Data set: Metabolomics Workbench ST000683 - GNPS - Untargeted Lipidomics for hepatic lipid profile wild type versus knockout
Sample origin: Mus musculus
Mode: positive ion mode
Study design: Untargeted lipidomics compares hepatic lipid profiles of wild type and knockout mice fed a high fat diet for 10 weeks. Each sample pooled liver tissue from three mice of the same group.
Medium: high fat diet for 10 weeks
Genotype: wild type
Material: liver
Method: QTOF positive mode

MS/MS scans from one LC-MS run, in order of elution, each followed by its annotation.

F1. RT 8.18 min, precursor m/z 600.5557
[313.2741:0.10] [C19H37O3+]
[327.2888:0.10] [C20H39O3+]
[565.5198:1.00] [C36H69O4+ (H2O + NH3 lost)]
[583.5281:0.04]
[600.5548:0.16] [C36H74NO5+ (precursor)]
Assignment: Tentative composition C36H74NO5+.

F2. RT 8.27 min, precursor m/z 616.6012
[238.2529:0.02] [C16H32N+]
[250.2527:0.22] [C17H32N+]
[262.2534:0.11] [C18H32N+]
[264.2699:0.08] [C18H34N+]
[268.2637:0.03] [C17H34NO+]
[280.2661:0.01]
[581.5370:0.03]
[586.5938:0.02] [C40H76NO+ (CH2O lost)]
[598.5972:0.09]
[616.6025:1.00] [C41H78NO2+ (precursor)]
Assignment: Ion formula C41H78NO2+; adduct and structure open. Class: Fatty Acyls.

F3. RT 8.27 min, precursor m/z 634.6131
[250.2536:0.20] [C17H32N+]
[262.2538:0.15] [C18H32N+]
[264.2692:0.10] [C18H34N+]
[268.2643:0.03]
[280.2619:0.02]
[586.5958:0.02]
[598.5908:0.11] [C41H76NO+ (2 H2O lost)]
[616.6046:1.00] [C41H78NO2+ (H2O lost)]
[634.6149:0.30] [C41H80NO3+ (precursor)]
Assignment: Likely formula C41H79NO3 ([M+H]+, ion C41H80NO3+).

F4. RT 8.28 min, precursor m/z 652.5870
[337.2749:0.03]
[339.2908:0.44] [C21H39O3+]
[353.3066:0.42] [C22H41O3+]
[355.3218:0.04] [C22H43O3+]
[367.3222:0.03]
[617.5517:1.00] [C40H73O4+ (H2O + NH3 lost)]
[635.5605:0.10] [C40H75O5+ (NH3 lost)]
[652.5891:0.45] [C40H78NO5+ (precursor)]
Assignment: DG 18:1_19:1, C40H74O5, [M+NH4]+; diacylglycerol by its class-specific fragments.

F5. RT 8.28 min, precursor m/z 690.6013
[313.2769:0.06]
[317.2839:0.09] [C22H37O+]
[339.2898:0.57] [C21H39O3+]
[363.2897:0.14] [C23H39O3+]
[367.3208:0.16] [C23H43O3+]
[391.3215:0.41] [C25H43O3+]
[417.3372:0.05] [C27H45O3+]
[655.5657:0.88] [C43H75O4+ (H2O + NH3 lost)]
[673.5770:0.76] [C43H77O5+ (NH3 lost)]
[690.6041:1.00] [C43H80NO5+ (precursor)]
Assignment: [M+NH4]+ of DG 40:4, C43H76O5 (rule-based lipid annotation).

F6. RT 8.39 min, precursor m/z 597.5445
[254.2474:0.08]
[255.2514:0.06]
[313.2751:0.13] [C19H37O3+]
[341.3058:0.13] [C21H41O3+]
[549.5439:0.11]
[579.5349:1.00] [C37H71O4+ (H2O lost)]
[597.5496:0.33] [C37H73O5+ (precursor)]
Assignment: Likely formula C37H72O5 ([M+H]+, ion C37H73O5+). Class: Glycerolipids.

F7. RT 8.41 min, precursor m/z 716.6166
[339.2906:0.23] [C21H39O3+]
[343.2982:0.06] [C24H39O+]
[367.3206:0.10] [C23H43O3+]
[371.3395:0.03]
[389.3082:0.07]
[417.3366:0.19] [C27H45O3+]
[575.4998:0.04]
[681.5807:0.43] [C45H77O4+ (H2O + NH3 lost)]
[699.5884:0.67] [C45H79O5+ (NH3 lost)]
[716.6195:1.00] [C45H82NO5+ (precursor)]
Assignment: Lipid: DG 42:5 (C45H78O5, [M+NH4]+).

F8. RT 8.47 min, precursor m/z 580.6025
[268.2989:0.30] [C18H38N+]
[286.3100:0.05] [C18H40NO+]
[296.3282:0.01]
[301.1385:0.01]
[302.1457:0.01]
[312.3238:0.10]
[562.5904:0.32] [C38H76NO+ (H2O lost)]
[563.5534:0.01]
[578.7426:0.01]
[580.6004:1.00] [C38H78NO2+ (precursor)]
Assignment: Likely formula C38H77NO2 ([M+H]+, ion C38H78NO2+).
Structure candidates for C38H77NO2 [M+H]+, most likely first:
0.29 N-[(2S,3R)-3-hydroxyoctadecan-2-yl]icosanamide, CCCCCCCCCCCCCCCCCCCC(=O)NC(C)C(O)CCCCCCCCCCCCCCC
0.10 N-(1-hydroxyoctadecan-2-yl)icosanamide, CCCCCCCCCCCCCCCCCCCC(=O)NC(CO)CCCCCCCCCCCCCCCC
0.61 none of these

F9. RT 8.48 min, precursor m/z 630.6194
[252.2686:0.08] [C17H34N+]
[262.2517:0.01]
[264.2681:0.56] [C18H34N+]
[282.2794:0.13] [C18H36NO+]
[600.6057:0.06] [C41H78NO+ (CH2O lost)]
[612.6065:0.21] [C42H78NO+ (H2O lost)]
[628.6094:0.02]
[630.6163:1.00]
Assignment: Ion formula C42H80NO2+; adduct and structure open. Class: Sphingolipids.

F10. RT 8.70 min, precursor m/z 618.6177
[250.2523:0.07] [C17H32N+]
[252.2669:0.06]
[264.2683:0.45] [C18H34N+]
[268.2624:0.01]
[282.2787:0.07] [C18H36NO+]
[354.3707:0.02]
[588.6031:0.04]
[600.6064:0.17] [C41H78NO+ (H2O lost)]
[616.6500:0.01]
[618.6153:1.00] [C41H80NO2+ (precursor)]
Assignment: Ion formula C41H80NO2+; adduct and structure open. Class: Sphingolipids.

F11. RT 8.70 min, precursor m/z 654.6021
[325.2749:0.02]
[339.2887:0.15] [C21H39O3+]
[341.3022:0.02]
[353.3068:0.02]
[355.3202:0.17] [C22H43O3+]
[619.5649:1.00] [C40H75O4+ (H2O + NH3 lost)]
[637.5724:0.05]
[654.6039:0.36] [C40H80NO5+ (precursor)]
Assignment: Likely formula C40H76O5 ([M+NH4]+, ion C40H80NO5+). Class: Glycerolipids.

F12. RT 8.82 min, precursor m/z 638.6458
[266.2828:0.04] [C18H36N+]
[284.2945:0.09] [C18H38NO+]
[302.3049:0.03]
[339.2883:0.20] [C21H39O3+]
[354.3716:0.07] [C23H48NO+]
[602.6193:0.05]
[603.5309:0.23]
[620.6328:0.89] [C41H82NO2+ (H2O lost)]
[621.5472:0.03]
[638.6438:1.00] [C41H84NO3+ (precursor)]
Assignment: Likely formula C41H83NO3 ([M+H]+, ion C41H84NO3+). Class: Sphingolipids.

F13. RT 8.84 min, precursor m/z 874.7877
[575.5005:0.34] [C37H67O4+]
[577.5186:0.21] [C37H69O4+]
[578.5151:0.02] [C36H68NO4+]
[601.5157:0.24] [C39H69O4+]
[603.5341:0.09] [C39H71O4+]
[787.5975:0.02]
[839.7087:0.10]
[856.7320:0.02]
[857.7408:0.06]
[874.7806:1.00] [C55H104NO6+ (precursor)]
Assignment: Level 3: TG 52:3 | C55H100O6 | [M+NH4]+.

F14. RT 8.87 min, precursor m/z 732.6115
[184.0738:0.06] [C9H12O4+•]
[411.3444:0.13]
[459.3471:0.03] [C29H47O4+]
[461.3618:0.03] [C29H49O4+]
[549.4877:0.09] [C35H65O4+ (C10H17NO2 lost)]
[575.5089:0.03]
[599.5007:0.02] [C39H67O4+ (C6H15NO2 lost)]
[627.5390:0.03]
[715.5883:0.04] [C45H79O6+ (NH3 lost)]
[732.6094:1.00] [C45H82NO6+ (precursor)]
Assignment: The ion is best explained as C45H82NO6+.

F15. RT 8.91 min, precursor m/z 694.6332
[339.2895:0.31] [C21H39O3+]
[367.3205:0.04] [C23H43O3+]
[395.3527:0.36] [C25H47O3+]
[577.5161:0.02]
[579.5340:0.09] [C37H71O4+ (C6H13NO lost)]
[659.5974:1.00] [C43H79O4+ (H2O + NH3 lost)]
[677.6083:0.09] [C43H81O5+ (NH3 lost)]
[694.6339:0.37] [C43H84NO5+ (precursor)]
Assignment: diacylglycerol; DG 18:1_22:1; C43H80O5; [M+NH4]+.

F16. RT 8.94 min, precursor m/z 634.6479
[264.2690:0.02] [C18H34N+]
[265.2718:0.03]
[266.2800:0.03]
[268.3005:0.20] [C18H38N+]
[286.3108:0.03] [C18H40NO+]
[349.3479:0.01]
[366.3742:0.02] [C24H48NO+]
[368.3892:0.01]
[616.6388:0.33] [C42H82NO+ (H2O lost)]
[634.6470:1.00] [C42H84NO2+ (precursor)]
Assignment: Ion formula C42H84NO2+; adduct and structure open.

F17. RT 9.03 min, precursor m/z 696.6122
[369.3532:0.02]
[395.3157:0.01]
[397.3307:0.34] [C24H45O4+]
[423.3467:0.53] [C26H47O4+]
[577.5186:0.56] [C37H69O4+ (C5H13NO2 lost)]
[581.5421:0.02]
[661.6044:0.05]
[678.6717:0.06]
[679.6010:0.02]
[696.6155:1.00] [C42H82NO6+ (precursor)]
Assignment: Likely formula C42H78O6 ([M+NH4]+, ion C42H82NO6+). Class: Glycerolipids.

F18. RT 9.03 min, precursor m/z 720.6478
[184.0715:0.05]
[337.2732:0.20] [C21H37O3+]
[339.2947:0.04]
[423.3814:0.27] [C27H51O3+]
[579.5331:0.19] [C37H71O4+ (C8H15NO lost)]
[603.5422:0.05]
[605.5411:0.15] [C38H71NO4+•]
[685.6095:0.80] [C45H81O4+ (H2O + NH3 lost)]
[703.6100:0.21]
[720.6516:1.00] [C45H86NO5+ (precursor)]
Assignment: Ion formula C45H86NO5+; adduct and structure open. Class: Glycerolipids.

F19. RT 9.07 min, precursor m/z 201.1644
[98.9765:0.03]
[115.0547:0.04] [C9H7+ (C6H14 lost)]
[131.0864:0.06] [C10H11+ (C5H10 lost)]
[141.0683:0.04]
[142.0812:0.05]
[145.1012:0.11] [C11H13+ (C4H8 lost)]
[159.1156:0.12]
[171.1176:0.15] [C13H15+ (C2H6 lost)]
[186.1410:0.05] [C14H18+•]
[201.1633:1.00] [C15H21+ (precursor)]
Assignment: Ion formula C15H21+; adduct and structure open.

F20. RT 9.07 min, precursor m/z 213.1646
[128.0603:0.10]
[141.0702:0.07] [C11H9+ (C5H12 lost)]
[142.0781:0.11] [C11H10+•]
[143.0844:0.10]
[157.1008:0.21] [C12H13+ (C4H8 lost)]
[171.1181:0.18] [C13H15+ (C3H6 lost)]
[183.1164:0.10] [C14H15+ (C2H6 lost)]
[184.1215:0.06]
[198.1368:0.08]
[213.1637:1.00] [C16H21+ (precursor)]
Assignment: Ion formula C16H21+; adduct and structure open.

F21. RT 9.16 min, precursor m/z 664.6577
[264.2682:0.32] [C18H34N+]
[440.2094:0.06]
[495.2655:0.09]
[496.2711:0.22]
[552.3345:0.21]
[608.3946:0.41]
[628.6486:0.08]
[629.5482:0.08]
[646.6486:1.00] [C43H84NO2+ (H2O lost)]
[664.6495:0.38]
Assignment: Lipid: Cer 18:1;O2/25:0 (C43H85NO3, [M+H]+).

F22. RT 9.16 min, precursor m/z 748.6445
[425.3654:0.05] [C26H49O4+]
[449.3641:0.11] [C28H49O4+]
[451.3760:0.16] [C28H51O4+]
[475.3795:0.10] [C30H51O4+]
[477.3918:0.06] [C30H53O4+]
[547.4709:0.07] [C35H63O4+]
[575.5031:0.15] [C37H67O4+ (C9H19NO2 lost)]
[601.5176:0.21] [C39H69O4+ (C7H17NO2 lost)]
[731.6113:0.05]
[748.6442:1.00] [C46H86NO6+ (precursor)]
Assignment: Ion formula C46H86NO6+; adduct and structure open. Class: Glycerolipids.

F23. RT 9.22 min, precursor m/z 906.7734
[577.5188:0.42] [C37H69O4+]
[589.4823:0.27] [C37H65O5+]
[599.5025:0.10]
[615.4982:0.36]
[633.5073:0.12] [C39H69O6+]
[853.7278:0.10] [C55H97O6+ (2 H2O + NH3 lost)]
[855.7431:0.25]
[871.7377:0.30] [C55H99O7+ (H2O + NH3 lost)]
[888.7635:0.11] [C55H102NO7+ (H2O lost)]
[906.7726:1.00] [C55H104NO8+ (precursor)]
Assignment: Ion formula C55H104NO8+; adduct and structure open. Class: Glycerolipids.

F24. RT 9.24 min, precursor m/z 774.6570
[184.0715:0.02]
[475.3736:0.03]
[477.3904:0.10]
[503.4078:0.12] [C32H55O4+]
[573.4850:0.42] [C37H65O4+]
[575.5043:0.09] [C37H67O4+ (C11H21NO2 lost)]
[601.5197:0.03] [C39H69O4+ (C9H19NO2 lost)]
[756.7206:0.06]
[757.6352:0.04] [C48H85O6+ (NH3 lost)]
[774.6578:1.00] [C48H88NO6+ (precursor)]
Assignment: [M+NH4]+ of TG 45:4, C48H84O6 (rule-based lipid annotation).

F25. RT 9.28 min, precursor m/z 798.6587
[391.2846:0.05] [C24H39O4+]
[453.3906:0.29]
[525.3955:0.04] [C34H53O4+]
[623.5020:0.05] [C41H67O4+ (C9H21NO2 lost)]
[651.5398:0.04] [C43H71O4+ (C7H17NO2 lost)]
[780.5612:0.02]
[780.7169:0.11]
[781.6198:0.03]
[781.6462:0.02]
[798.6631:1.00] [C50H88NO6+ (precursor)]
Assignment: [M+NH4]+ of TG 47:6, C50H84O6 (rule-based lipid annotation).

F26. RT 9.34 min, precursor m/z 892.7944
[575.5011:0.78] [C37H67O4+]
[577.5170:0.51] [C37H69O4+]
[593.5070:0.08]
[601.5165:0.94]
[603.5322:0.37] [C39H71O4+]
[619.5242:0.06]
[839.7479:0.10] [C55H99O5+ (2 H2O + NH3 lost)]
[857.7560:1.00] [C55H101O6+ (H2O + NH3 lost)]
[875.7679:0.22] [C55H103O7+ (NH3 lost)]
[892.7905:0.49] [C55H106NO7+ (precursor)]
Assignment: Likely formula C55H102O7 ([M+NH4]+, ion C55H106NO7+). Class: Glycerolipids.

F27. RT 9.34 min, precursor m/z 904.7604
[575.5017:0.11] [C37H67O4+]
[577.5178:0.24] [C37H69O4+]
[587.4852:0.05] [C34H67O7+]
[603.5330:0.13] [C39H71O4+]
[605.4770:0.24] [C37H65O6+]
[607.4946:0.06] [C37H67O6+]
[631.4918:0.24] [C39H67O6+]
[869.7421:0.19] [C55H99NO6+•]
[887.7333:0.09] [C55H99O8+ (NH3 lost)]
[904.7633:1.00] [C55H102NO8+ (precursor)]
Assignment: Ion formula C55H102NO8+; adduct and structure open. Class: Glycerolipids.

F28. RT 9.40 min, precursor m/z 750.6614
[88.1127:0.04]
[449.3617:0.03] [C28H49O4+]
[451.3788:0.26] [C28H51O4+]
[453.3926:0.21] [C28H53O4+]
[477.3916:0.25] [C30H53O4+]
[479.4095:0.06] [C30H55O4+]
[575.5022:0.33] [C37H67O4+ (C9H21NO2 lost)]
[577.5189:0.02] [C37H69O4+ (C9H19NO2 lost)]
[603.5353:0.18] [C39H71O4+ (C7H17NO2 lost)]
[750.6601:1.00] [C46H88NO6+ (precursor)]
Assignment: Ion formula C46H88NO6+; adduct and structure open. Class: Glycerolipids.

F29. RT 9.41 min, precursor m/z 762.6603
[250.2526:0.14] [C17H32N+]
[465.3926:0.21] [C29H53O4+]
[488.4823:0.13] [C33H62NO+]
[489.3943:0.34] [C31H53O4+]
[491.4058:0.09]
[549.4866:0.08] [C35H65O4+]
[575.5032:0.70] [C37H67O4+ (C10H21NO2 lost)]
[577.5194:0.08] [C37H69O4+ (C10H19NO2 lost)]
[744.7216:0.64]
[762.6583:1.00] [C47H88NO6+ (precursor)]
Assignment: Ion formula C47H88NO6+; adduct and structure open. Class: Glycerolipids.

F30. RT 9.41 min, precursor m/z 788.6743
[489.3931:0.09] [C31H53O4+]
[491.4083:0.17] [C31H55O4+]
[493.4224:0.08] [C31H57O4+]
[517.4241:0.19] [C33H57O4+]
[547.4682:0.09]
[573.4868:0.35] [C37H65O4+]
[575.4998:0.11]
[601.5187:0.14] [C39H69O4+ (C10H21NO2 lost)]
[771.6428:0.08]
[788.6707:1.00] [C49H90NO6+ (precursor)]
Assignment: Precursor ion composition C49H90NO6+; no structure assigned.

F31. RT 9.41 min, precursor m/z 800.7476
[264.2676:0.22] [C18H34N+]
[502.4967:0.20] [C34H64NO+]
[575.5026:0.02]
[782.7378:1.00] [C52H96NO3+ (H2O lost)]
[800.7462:0.36] [C52H98NO4+ (precursor)]
Assignment: Likely formula C52H97NO4 ([M+H]+, ion C52H98NO4+).
Structure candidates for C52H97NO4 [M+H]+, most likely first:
0.18 CCCCCC=CCC=CCCCCCCCC(=O)OCC(NC(=O)CCCCCCCCCCCCCCC)C(O)C=CCCCCCCCCCCCCC (in silico)
0.82 none of these

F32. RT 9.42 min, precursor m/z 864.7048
[549.4847:0.11] [C35H65O4+]
[551.5006:0.24] [C35H67O4+]
[565.4814:0.33] [C35H65O5+]
[569.4535:0.13] [C37H61O4+]
[571.4698:0.14] [C37H63O4+]
[577.5178:0.54] [C37H69O4+]
[591.4968:1.00] [C37H67O5+]
[593.5059:0.12] [C36H67NO5+•]
[597.4862:0.16] [C39H65O4+]
[847.7187:0.32]
Assignment: Tentative composition C55H94NO6+.

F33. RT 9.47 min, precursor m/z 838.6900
[493.4265:0.13] [C31H57O4+]
[565.4829:0.05] [C35H65O5+]
[567.4418:0.06] [C37H59O4+]
[571.4731:0.08] [C37H63O4+]
[573.4890:0.17] [C37H65O4+]
[575.5027:0.04] [C37H67O4+]
[599.4996:0.05]
[601.5203:0.07] [C39H69O4+]
[821.6661:0.15] [C53H89O6+ (NH3 lost)]
[838.6933:1.00] [C53H92NO6+ (precursor)]
Assignment: Lipid: TG 50:7 (C53H88O6, [M+NH4]+).

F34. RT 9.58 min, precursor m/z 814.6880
[517.4241:0.11] [C33H57O4+]
[541.4236:0.10] [C35H57O4+]
[543.4396:0.14] [C35H59O4+]
[547.4719:0.56] [C35H63O4+]
[549.4868:0.17] [C35H65O4+]
[569.4559:0.12] [C37H61O4+]
[573.4852:0.08] [C37H65O4+]
[575.5031:0.23] [C37H67O4+]
[797.6588:0.16]
[814.6884:1.00] [C51H92NO6+ (precursor)]
Assignment: Ion formula C51H92NO6+; adduct and structure open. Class: Glycerolipids.

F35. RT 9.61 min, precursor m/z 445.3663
[139.0758:0.07] [C8H11O2+]
[289.2858:0.07]
[307.2995:0.07] [C21H39O+ (C8H10O2 lost)]
[341.0178:0.07]
[385.3464:0.03] [C27H45O+ (C2H4O2 lost)]
[403.3579:0.04] [C27H47O2+ (C2H2O lost)]
[417.3704:0.13] [C28H49O2+ (CO lost)]
[427.3558:0.12] [C29H47O2+ (H2O lost)]
[429.0923:0.04]
[445.3662:1.00] [C29H49O3+ (precursor)]
Assignment: Ion formula C29H49O3+; adduct and structure open.

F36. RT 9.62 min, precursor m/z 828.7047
[531.4424:0.10] [C34H59O4+]
[533.4563:0.09] [C34H61O4+]
[557.4570:0.07] [C36H61O4+]
[561.4865:0.04] [C36H65O4+]
[571.4716:0.05] [C37H63O4+]
[573.4877:0.04] [C37H65O4+]
[599.5028:0.08] [C39H67O4+]
[810.7698:0.20]
[811.6837:0.13] [C52H91O6+ (NH3 lost)]
[828.7084:1.00] [C52H94NO6+ (precursor)]
Assignment: triacylglycerol; TG 49:5; C52H90O6; [M+NH4]+.

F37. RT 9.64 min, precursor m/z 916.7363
[571.4708:0.54] [C37H63O4+]
[577.5187:0.31] [C37H69O4+]
[601.5180:0.35] [C39H69O4+]
[617.5125:0.46] [C39H69O5+]
[619.5215:0.22] [C38H69NO5+•]
[621.4875:0.19] [C41H65O4+]
[645.4882:0.18] [C43H65O4+]
[881.7563:0.23]
[899.7527:0.47]
[916.7462:1.00] [C59H98NO6+ (precursor)]
Assignment: Ion formula C59H98NO6+; adduct and structure open. Class: Glycerolipids.

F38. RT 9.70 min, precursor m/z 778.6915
[479.4094:0.13] [C30H55O4+]
[481.4230:0.18] [C30H57O4+]
[505.4236:0.23] [C32H57O4+]
[507.4390:0.11] [C32H59O4+]
[522.5237:0.19] [C34H68NO2+]
[540.5328:0.07] [C34H70NO3+]
[575.5015:0.22] [C37H67O4+]
[577.5166:0.09] [C37H69O4+]
[760.7498:0.10]
[778.6944:1.00] [C48H92NO6+ (precursor)]
Assignment: Ion formula C48H92NO6+; adduct and structure open. Class: Glycerolipids.
